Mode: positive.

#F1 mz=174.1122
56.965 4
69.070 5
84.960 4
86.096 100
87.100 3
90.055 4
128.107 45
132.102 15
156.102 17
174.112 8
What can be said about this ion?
C8H15NO3, [M+H]+: N-acetyl-l-leucine or an isomer (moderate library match). CC(=O)NC(CC(C)C)C(=O)O Alternative with the same formula: N-Acetyl-D-allo-isoleucine (CCC(C)C(N=C(C)O)C(=O)O). Eluted at 113 s.
Annotated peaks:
  86.096 = C5H12N+ (C3H4O3 lost)
  128.107 = C7H14NO+ (CH2O2 lost)
  132.102 = C6H14NO2+ (C2H2O lost)
  156.102 = C8H14NO2+ (H2O lost)
  174.112 = precursor

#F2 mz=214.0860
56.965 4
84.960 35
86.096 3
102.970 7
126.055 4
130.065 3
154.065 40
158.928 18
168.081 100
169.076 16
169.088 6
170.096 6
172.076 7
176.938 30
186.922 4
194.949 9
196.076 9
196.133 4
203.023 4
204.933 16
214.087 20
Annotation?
Ion formula C13H12NO2+; adduct and structure open. (p = 0.95). Eluted at 114 s.
Annotated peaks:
  154.065 = C11H8N+ (C2H4O2 lost)
  168.081 = C12H10N+ (CH2O2 lost)
  170.096 = C12H12N+ (CO2 lost)
  172.076 = C11H10NO+ (C2H2O lost)
  196.076 = C13H10NO+ (H2O lost)
  214.087 = precursor

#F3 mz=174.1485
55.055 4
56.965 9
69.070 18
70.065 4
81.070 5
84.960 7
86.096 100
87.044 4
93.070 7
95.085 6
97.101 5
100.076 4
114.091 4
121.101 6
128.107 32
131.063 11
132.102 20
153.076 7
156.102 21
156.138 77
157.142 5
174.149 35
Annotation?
Ion C9H20NO2+, likely [M+H]+ of C9H19NO2; structure open. (p = 0.82). Eluted at 123 s.
Annotated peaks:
  55.055 = C4H7+ (C5H13NO2 lost)
  69.070 = C5H9+ (C4H11NO2 lost)
  70.065 = C4H8N+ (C5H12O2 lost)
  81.070 = C6H9+ (C3H11NO2 lost)
  86.096 = C5H12N+ (C4H8O2 lost)
  87.044 = C4H7O2+ (C5H13N lost)
  93.070 = C7H9+ (C2H11NO2 lost)
  95.085 = C7H11+ (C2H9NO2 lost)
  97.101 = C7H13+ (C2H7NO2 lost)
  100.076 = C5H10NO+ (C4H10O lost)
  121.101 = C9H13+ (2 H2O + NH3 lost)
  128.107 = C7H14NO+ (C2H6O lost)
  132.102 = C6H14NO2+ (C3H6 lost)
  156.138 = C9H18NO+ (H2O lost)
  174.149 = precursor

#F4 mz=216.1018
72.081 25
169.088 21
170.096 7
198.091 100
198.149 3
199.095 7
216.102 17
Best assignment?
Ion C13H14NO2+, likely [M+H]+ of C13H13NO2; structure open. (p = 0.94). Eluted at 125 s.
Annotated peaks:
  169.088 = C12H11N+•
  170.096 = C12H12N+ (CH2O2 lost)
  198.091 = C13H12NO+ (H2O lost)
  216.102 = precursor

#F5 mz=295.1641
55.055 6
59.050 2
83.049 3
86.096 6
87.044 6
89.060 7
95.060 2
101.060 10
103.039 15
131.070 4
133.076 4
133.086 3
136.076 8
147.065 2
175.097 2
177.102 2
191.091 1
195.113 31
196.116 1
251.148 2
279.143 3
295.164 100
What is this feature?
Ion formula C15H23N2O4+; adduct and structure open. (p = 1.00). Eluted at 126 s.
Annotated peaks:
  55.055 = C4H7+
  59.050 = C3H7O+
  83.049 = C5H7O+
  86.096 = C5H12N+
  87.044 = C4H7O2+
  95.060 = C5H7N2+
  101.060 = C5H9O2+ (C10H14N2O2 lost)
  103.039 = C4H7O3+ (C11H16N2O lost)
  131.070 = C6H11O3+ (C9H12N2O lost)
  136.076 = C8H10NO+ (C7H13NO3 lost)
  147.065 = C6H11O4+ (C9H12N2 lost)
  175.097 = C8H15O4+ (C7H8N2 lost)
  177.102 = C10H13N2O+ (C5H10O3 lost)
  195.113 = C10H15N2O2+ (C5H8O2 lost)
  295.164 = precursor

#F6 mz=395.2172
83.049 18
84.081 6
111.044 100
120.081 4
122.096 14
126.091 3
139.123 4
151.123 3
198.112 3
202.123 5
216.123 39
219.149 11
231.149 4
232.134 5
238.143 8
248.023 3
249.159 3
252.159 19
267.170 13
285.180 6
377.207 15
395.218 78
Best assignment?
Ion C20H31N2O6+, likely [M+H]+ of C20H30N2O6; structure open. (p = 0.89). Eluted at 133 s.
Annotated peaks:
  83.049 = C5H7O+
  84.081 = C5H10N+
  111.044 = C6H7O2+
  122.096 = C8H12N+
  139.123 = C8H15N2+
  202.123 = C13H16NO+ (C7H15NO5 lost)
  216.123 = C10H18NO4+ (C10H13NO2 lost)
  219.149 = C13H19N2O+ (C7H12O5 lost)
  231.149 = C14H19N2O+ (C6H12O5 lost)
  232.134 = C14H18NO2+ (C6H13NO4 lost)
  238.143 = C13H20NO3+ (C7H11NO3 lost)
  252.159 = C14H22NO3+ (C6H9NO3 lost)
  267.170 = C14H23N2O3+ (C6H8O3 lost)
  285.180 = C14H25N2O4+ (C6H6O2 lost)
  377.207 = C20H29N2O5+ (H2O lost)
  395.218 = precursor

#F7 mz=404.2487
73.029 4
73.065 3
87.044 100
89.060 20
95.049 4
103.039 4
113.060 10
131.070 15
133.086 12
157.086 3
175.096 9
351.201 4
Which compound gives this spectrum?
Ion formula C16H38NO10+; adduct and structure open. Another ion of the same compound would help confirm this. (p = 0.93). Eluted at 135 s.
Annotated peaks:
  73.029 = C3H5O2+
  87.044 = C4H7O2+
  89.060 = C4H9O2+
  113.060 = C6H9O2+
  131.070 = C6H11O3+
  175.096 = C8H15O4+

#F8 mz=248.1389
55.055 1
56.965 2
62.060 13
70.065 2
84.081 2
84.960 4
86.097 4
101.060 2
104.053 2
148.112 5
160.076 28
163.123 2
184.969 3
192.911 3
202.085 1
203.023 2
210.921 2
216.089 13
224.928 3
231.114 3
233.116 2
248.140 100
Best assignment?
Best ion formula, uncertain: C13H18N3O2+. (p = 0.83). Eluted at 138 s.
Annotated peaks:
  55.055 = C4H7+ (C9H11N3O2 lost)
  62.060 = C2H8NO+ (C11H10N2O lost)
  70.065 = C4H8N+ (C9H10N2O2 lost)
  84.081 = C5H10N+ (C8H8N2O2 lost)
  86.097 = C5H12N+ (C8H6N2O2 lost)
  101.060 = C5H9O2+ (C8H9N3 lost)
  148.112 = C10H14N+ (C3H4N2O2 lost)
  160.076 = C10H10NO+ (C3H8N2O lost)
  163.123 = C10H15N2+ (C3H3NO2 lost)
  202.085 = C12H12NO2+ (CH6N2 lost)
  216.089 = C12H12N2O2+•
  231.114 = C13H15N2O2+ (NH3 lost)
  248.140 = precursor

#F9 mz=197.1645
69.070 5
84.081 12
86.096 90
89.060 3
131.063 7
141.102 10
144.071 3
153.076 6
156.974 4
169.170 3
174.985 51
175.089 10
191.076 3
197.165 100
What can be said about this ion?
Ion formula C11H21N2O+; adduct and structure open. (p = 0.94). Eluted at 141 s.
Annotated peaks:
  69.070 = C5H9+ (C6H12N2O lost)
  84.081 = C5H10N+ (C6H11NO lost)
  86.096 = C5H12N+ (C6H9NO lost)
  141.102 = C7H13N2O+ (C4H8 lost)
  197.165 = precursor

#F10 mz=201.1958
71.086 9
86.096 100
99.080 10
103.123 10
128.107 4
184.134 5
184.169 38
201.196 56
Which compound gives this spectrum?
Level 2: C11H24N2O | [M+H]+ | O=C(CCCCC)NCCCCCN. Eluted at 144 s.
Annotated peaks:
  71.086 = C5H11+ (piece *CCCCC)
  86.096 = C5H12N+ (piece *CCCCCN)
  99.080 = C6H11O+ (piece *C(=O)CCCCC)
  103.123 = C5H15N2+ (piece *NCCCCCN)
  128.107 = C7H14NO+ (piece *CNC(=O)CCCCC)
  184.169 = C11H22NO+ (NH3 lost)
  201.196 = precursor

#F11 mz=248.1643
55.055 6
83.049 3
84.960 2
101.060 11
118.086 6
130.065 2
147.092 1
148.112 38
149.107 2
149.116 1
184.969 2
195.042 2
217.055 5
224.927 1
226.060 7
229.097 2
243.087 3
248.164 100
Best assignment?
Ion formula C15H22NO2+; adduct and structure open. (p = 0.99). Eluted at 147 s.
Annotated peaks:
  55.055 = C4H7+ (C11H15NO2 lost)
  83.049 = C5H7O+ (C10H15NO lost)
  101.060 = C5H9O2+ (C10H13N lost)
  118.086 = C5H12NO2+ (C10H10 lost)
  130.065 = C9H8N+ (C6H14O2 lost)
  148.112 = C10H14N+ (C5H8O2 lost)
  248.164 = precursor

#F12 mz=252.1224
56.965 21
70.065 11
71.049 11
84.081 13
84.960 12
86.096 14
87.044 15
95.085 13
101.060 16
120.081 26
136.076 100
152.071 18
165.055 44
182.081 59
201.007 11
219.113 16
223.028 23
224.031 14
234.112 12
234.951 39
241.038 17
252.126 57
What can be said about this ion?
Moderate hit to Tyr-C4:0, Oc1ccc(CC(NC(=O)CCC)C(=O)O)cc1; C13H17NO4 as [M+H]+. The formula is firmer than the structure. Eluted at 148 s.
Annotated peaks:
  70.065 = C4H8N+ (C9H10O4 lost)
  71.049 = C4H7O+ (C9H11NO3 lost)
  84.081 = C5H10N+ (C8H8O4 lost)
  86.096 = C5H12N+ (C8H6O4 lost)
  87.044 = C4H7O2+ (C9H11NO2 lost)
  120.081 = C8H10N+ (C5H8O4 lost)
  136.076 = C8H10NO+ (C5H8O3 lost)
  165.055 = C9H9O3+ (C4H9NO lost)
  182.081 = C9H12NO3+ (C4H6O lost)
  234.112 = C13H16NO3+ (H2O lost)

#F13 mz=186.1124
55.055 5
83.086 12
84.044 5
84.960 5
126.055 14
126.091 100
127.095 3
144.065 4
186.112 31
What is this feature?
Ion formula C9H16NO3+; adduct and structure open. (p = 0.99). Eluted at 150 s.
Annotated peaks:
  55.055 = C4H7+ (C5H9NO3 lost)
  83.086 = C6H11+ (C3H5NO3 lost)
  84.044 = C4H6NO+ (C5H10O2 lost)
  126.055 = C6H8NO2+ (C3H8O lost)
  126.091 = C7H12NO+ (C2H4O2 lost)
  144.065 = C6H10NO3+ (C3H6 lost)
  186.112 = precursor

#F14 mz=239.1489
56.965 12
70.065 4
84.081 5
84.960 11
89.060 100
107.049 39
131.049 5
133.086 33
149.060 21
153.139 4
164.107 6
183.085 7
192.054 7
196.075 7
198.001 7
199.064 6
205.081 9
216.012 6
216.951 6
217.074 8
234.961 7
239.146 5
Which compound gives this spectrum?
Ion formula C10H23O6+; adduct and structure open. May be an in-source fragment. (p = 0.95). Eluted at 151 s.
Annotated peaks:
  89.060 = C4H9O2+ (C6H14O4 lost)
  107.049 = C7H7O+ (C3H16O5 lost)
  183.085 = C6H15O6+ (C4H8 lost)
  239.146 = precursor

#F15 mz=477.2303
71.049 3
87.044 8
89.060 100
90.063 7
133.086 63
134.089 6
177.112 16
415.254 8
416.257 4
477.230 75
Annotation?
Ion formula C21H34N4NaO7+; adduct and structure open. Another ion of the same compound would help confirm this. (p = 0.91). Eluted at 152 s.
Annotated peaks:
  87.044 = C4H7O2+
  89.060 = C4H9O2+
  177.112 = C8H17O4+
  477.230 = precursor

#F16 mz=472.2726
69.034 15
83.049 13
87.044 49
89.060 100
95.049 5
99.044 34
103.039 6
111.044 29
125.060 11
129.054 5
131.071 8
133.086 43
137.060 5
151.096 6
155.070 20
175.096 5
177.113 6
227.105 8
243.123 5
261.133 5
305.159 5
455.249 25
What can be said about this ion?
Ion C20H42NO11+, likely [M+NH4]+ of C20H38O11; structure open. (p = 0.97). Eluted at 152 s.
Chance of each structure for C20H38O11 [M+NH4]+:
  OCCOCCOCCOCCOC1COC2C(OCCOCCOCCO)COC12 (in silico): 12%
  OCCOCCOCCOCCOC=COC=COCCOCCOCCOCCO (in silico): 3%
  not listed: 85%
Annotated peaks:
  69.034 = C4H5O+
  83.049 = C5H7O+
  87.044 = C4H7O2+
  89.060 = C4H9O2+
  95.049 = C6H7O+
  99.044 = C5H7O2+
  103.039 = C4H7O3+
  111.044 = C6H7O2+
  125.060 = C7H9O2+
  129.054 = C6H9O3+
  131.071 = C6H11O3+
  137.060 = C8H9O2+
  151.096 = C6H15O4+
  155.070 = C8H11O3+
  175.096 = C8H15O4+
  177.113 = C8H17O4+
  243.123 = C12H19O5+
  455.249 = C20H39O11+ (NH3 lost)

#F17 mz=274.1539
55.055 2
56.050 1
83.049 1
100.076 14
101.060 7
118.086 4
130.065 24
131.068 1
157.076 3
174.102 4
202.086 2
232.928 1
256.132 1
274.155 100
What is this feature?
Ion formula C15H20N3O2+; adduct and structure open. (p = 0.92). Eluted at 154 s.
Annotated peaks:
  55.055 = C4H7+
  56.050 = C3H6N+
  100.076 = C5H10NO+ (C10H10N2O lost)
  101.060 = C5H9O2+ (C10H11N3 lost)
  118.086 = C5H12NO2+ (C10H8N2 lost)
  130.065 = C9H8N+ (C6H12N2O2 lost)
  157.076 = C10H9N2+ (C5H11NO2 lost)
  174.102 = C10H12N3+ (C5H8O2 lost)
  202.086 = C12H12NO2+ (C3H8N2 lost)
  274.155 = precursor

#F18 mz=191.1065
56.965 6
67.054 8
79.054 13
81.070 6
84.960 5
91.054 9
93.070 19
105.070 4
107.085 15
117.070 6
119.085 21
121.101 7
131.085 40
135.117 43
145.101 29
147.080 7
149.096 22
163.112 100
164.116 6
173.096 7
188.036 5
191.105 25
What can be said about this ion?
Ion formula C12H15O2+; adduct and structure open. (p = 1.00). Eluted at 155 s.
Annotated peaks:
  67.054 = C5H7+ (C7H8O2 lost)
  79.054 = C6H7+ (C6H8O2 lost)
  81.070 = C6H9+ (C6H6O2 lost)
  91.054 = C7H7+ (C5H8O2 lost)
  93.070 = C7H9+ (C5H6O2 lost)
  105.070 = C8H9+ (C4H6O2 lost)
  107.085 = C8H11+ (C4H4O2 lost)
  117.070 = C9H9+ (C3H6O2 lost)
  119.085 = C9H11+ (C3H4O2 lost)
  121.101 = C9H13+ (C3H2O2 lost)
  131.085 = C10H11+ (C2H4O2 lost)
  135.117 = C10H15+ (C2O2 lost)
  145.101 = C11H13+ (CH2O2 lost)
  147.080 = C10H11O+ (C2H4O lost)
  149.096 = C10H13O+ (C2H2O lost)
  163.112 = C11H15O+ (CO lost)
  173.096 = C12H13O+ (H2O lost)
  191.105 = precursor

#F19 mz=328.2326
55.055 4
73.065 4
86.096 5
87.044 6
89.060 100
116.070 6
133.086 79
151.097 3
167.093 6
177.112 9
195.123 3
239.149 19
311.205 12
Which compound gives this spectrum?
Ion C14H34NO7+, likely [M+NH4]+ of C14H30O7; structure open. (p = 0.92). Eluted at 158 s.
Chance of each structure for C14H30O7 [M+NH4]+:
  CCOCCOCCOCCOCCOCCOCCO: 48%
  CCC(O)COCCOCCOCCOCCOCCO: 3%
  not listed: 49%
Annotated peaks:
  73.065 = C4H9O+
  87.044 = C4H7O2+
  89.060 = C4H9O2+
  177.112 = C8H17O4+ (C6H17NO3 lost)
  239.149 = C10H23O6+ (C4H11NO lost)
  311.205 = C14H31O7+ (NH3 lost)

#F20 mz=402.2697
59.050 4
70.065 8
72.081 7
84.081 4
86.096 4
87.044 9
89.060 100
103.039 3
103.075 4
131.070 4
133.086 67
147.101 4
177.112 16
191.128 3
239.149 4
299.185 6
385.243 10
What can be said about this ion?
Ion C17H40NO9+, likely [M+NH4]+ of C17H36O9; structure open. Likely class: Organooxygen compounds. (p = 0.95). Eluted at 159 s.
Chance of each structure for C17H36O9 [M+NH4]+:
  COCCOCCOCCOCCOCCOCCOCCOCCO: 23%
  OCCOCCOCCOCCCOCCOCCOCCOCCO (in silico): 6%
  OCCOCCOCCCOCCOCCOCCOCCOCCO (in silico): 3%
  not listed: 68%
Annotated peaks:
  59.050 = C3H7O+
  87.044 = C4H7O2+
  89.060 = C4H9O2+
  103.075 = C5H11O2+
  147.101 = C7H15O3+
  177.112 = C8H17O4+
  299.185 = C16H27O5+ (CH13NO4 lost)
  385.243 = C17H37O9+ (NH3 lost)

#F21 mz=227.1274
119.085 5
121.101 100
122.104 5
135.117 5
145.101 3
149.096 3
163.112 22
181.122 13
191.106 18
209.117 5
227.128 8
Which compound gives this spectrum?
Ion formula C12H19O4+; adduct and structure open. (p = 1.00). Eluted at 163 s.
Annotated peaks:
  119.085 = C9H11+ (C3H8O4 lost)
  121.101 = C9H13+ (C3H6O4 lost)
  135.117 = C10H15+ (C2H4O4 lost)
  163.112 = C11H15O+ (CH2O2 + H2O lost)
  181.122 = C11H17O2+ (CH2O2 lost)
  191.106 = C12H15O2+ (2 H2O lost)
  209.117 = C12H17O3+ (H2O lost)
  227.128 = precursor

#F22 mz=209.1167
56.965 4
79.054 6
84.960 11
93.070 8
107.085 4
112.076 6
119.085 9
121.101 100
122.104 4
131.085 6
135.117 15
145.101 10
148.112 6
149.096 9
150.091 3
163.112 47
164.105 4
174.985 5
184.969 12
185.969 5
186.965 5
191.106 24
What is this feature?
Ion C12H17O3+, likely [M+H]+ of C12H16O3; structure open. (p = 0.81). Eluted at 163 s.
Annotated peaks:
  79.054 = C6H7+ (C6H10O3 lost)
  93.070 = C7H9+ (C5H8O3 lost)
  107.085 = C8H11+ (C4H6O3 lost)
  119.085 = C9H11+ (C3H6O3 lost)
  121.101 = C9H13+ (C3H4O3 lost)
  131.085 = C10H11+ (C2H6O3 lost)
  135.117 = C10H15+ (C2H2O3 lost)
  145.101 = C11H13+ (CH2O2 + H2O lost)
  149.096 = C10H13O+ (C2H4O2 lost)
  163.112 = C11H15O+ (CH2O2 lost)
  191.106 = C12H15O2+ (H2O lost)

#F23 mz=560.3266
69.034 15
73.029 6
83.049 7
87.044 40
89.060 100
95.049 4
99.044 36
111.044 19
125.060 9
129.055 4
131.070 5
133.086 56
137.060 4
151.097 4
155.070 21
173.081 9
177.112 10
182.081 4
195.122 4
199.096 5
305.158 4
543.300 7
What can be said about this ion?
Ion C24H50NO13+, likely [M+NH4]+ of C24H46O13; structure open. (p = 0.98). Eluted at 168 s.
Annotated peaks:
  69.034 = C4H5O+
  73.029 = C3H5O2+
  83.049 = C5H7O+
  87.044 = C4H7O2+
  89.060 = C4H9O2+
  95.049 = C6H7O+
  99.044 = C5H7O2+
  111.044 = C6H7O2+
  125.060 = C7H9O2+
  129.055 = C6H9O3+
  131.070 = C6H11O3+
  155.070 = C8H11O3+
  173.081 = C8H13O4+
  177.112 = C8H17O4+
  182.081 = C9H12NO3+
  199.096 = C10H15O4+
  305.158 = C14H25O7+
  543.300 = C24H47O13+ (NH3 lost)

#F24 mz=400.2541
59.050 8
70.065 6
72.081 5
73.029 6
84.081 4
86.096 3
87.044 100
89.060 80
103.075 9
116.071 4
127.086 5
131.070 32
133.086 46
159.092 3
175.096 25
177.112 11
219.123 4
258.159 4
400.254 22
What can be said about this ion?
Ion C17H38NO9+, likely [M+NH4]+ of C17H34O9; structure open. (p = 0.98). Eluted at 173 s.
Chance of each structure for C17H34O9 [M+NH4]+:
  COCCOCCOCCOCCOCCOCCOCCC(=O)OC: 30%
  not listed: 70%
Annotated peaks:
  59.050 = C3H7O+
  73.029 = C3H5O2+
  87.044 = C4H7O2+
  89.060 = C4H9O2+
  103.075 = C5H11O2+
  131.070 = C6H11O3+
  175.096 = C8H15O4+
  177.112 = C8H17O4+
  219.123 = C10H19O5+ (C7H19NO4 lost)
  400.254 = precursor

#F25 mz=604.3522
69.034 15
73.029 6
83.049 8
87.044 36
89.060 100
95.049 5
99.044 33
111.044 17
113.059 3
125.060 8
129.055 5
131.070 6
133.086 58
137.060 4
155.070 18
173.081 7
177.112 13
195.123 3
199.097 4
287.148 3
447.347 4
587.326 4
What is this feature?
Ion C26H54NO14+, likely [M+NH4]+ of C26H50O14; structure open. (p = 0.96). Eluted at 174 s.
Annotated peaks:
  69.034 = C4H5O+
  73.029 = C3H5O2+
  83.049 = C5H7O+
  87.044 = C4H7O2+
  89.060 = C4H9O2+
  95.049 = C6H7O+
  99.044 = C5H7O2+
  111.044 = C6H7O2+
  125.060 = C7H9O2+
  129.055 = C6H9O3+
  131.070 = C6H11O3+
  137.060 = C8H9O2+
  155.070 = C8H11O3+
  173.081 = C8H13O4+
  177.112 = C8H17O4+
  587.326 = C26H51O14+ (NH3 lost)

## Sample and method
Sample origin: Homo sapiens
MS platform: Q Exactive
Study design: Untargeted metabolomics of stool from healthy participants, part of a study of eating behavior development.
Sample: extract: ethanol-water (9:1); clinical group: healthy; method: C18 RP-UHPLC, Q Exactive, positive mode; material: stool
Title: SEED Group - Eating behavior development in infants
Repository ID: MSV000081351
